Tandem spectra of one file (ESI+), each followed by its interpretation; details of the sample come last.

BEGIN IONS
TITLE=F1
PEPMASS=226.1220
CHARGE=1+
226.1224 100 precursor
108.0806 65 C7H10N+
91.0541 26 C7H7+
93.0572 3
END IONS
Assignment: C15H16NO+; most likely C15H15NO as [M+H]+. No structure assigned. Estimated probability 0.95. Observed at 4.1 min.
Possible structures for C15H15NO [M+H]+ (probability): N-(2-methylphenyl)-2-phenylacetamide, Cc1ccccc1NC(=O)Cc1ccccc1: 28% | N-(4-methylphenyl)-2-phenylacetamide, Cc1ccc(NC(=O)Cc2ccccc2)cc1: 11% | 1-(3-amino-4-methylphenyl)-2-phenylethanone, Cc1ccc(C(=O)Cc2ccccc2)cc1N: 9% | N-(3-methylphenyl)-2-phenylacetamide, Cc1cccc(NC(=O)Cc2ccccc2)c1: 6% | something else: 46%

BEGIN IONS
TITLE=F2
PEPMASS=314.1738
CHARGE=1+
163.0751 100 C10H11O2+
178.1223 67 C11H16NO+
133.0884 34
314.1740 27 precursor
160.1119 18 C11H14N+
91.0540 17 C7H7+
134.0961 11 C9H12N+
132.0805 4 C9H10N+
END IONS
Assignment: Ion formula C19H24NO3+; adduct and structure open. Estimated probability 0.99. Observed at 4.2 min.

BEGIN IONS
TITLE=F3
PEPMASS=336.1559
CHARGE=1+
178.1224 100 C11H16NO+
336.1562 27 precursor
133.0884 22
160.1119 13 C11H14N+
134.0962 6 C9H12N+
END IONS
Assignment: C19H23NNaO3+; most likely C19H23NO3 as [M+Na]+. No structure assigned. Another ion of the same compound would help confirm this. Estimated probability 0.91. Observed at 4.2 min.

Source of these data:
Species: Homo sapiens
Acquired on: Q Exactive
Study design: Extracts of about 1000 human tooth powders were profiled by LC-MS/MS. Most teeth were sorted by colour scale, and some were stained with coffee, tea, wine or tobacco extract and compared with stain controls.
Material: tooth powder
Extract: methanol-water (1:1)
Clinical group: no disease reported
Method: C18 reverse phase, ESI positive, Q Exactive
Study: phase2 1000 teeth
Keywords: Teeth, Stains
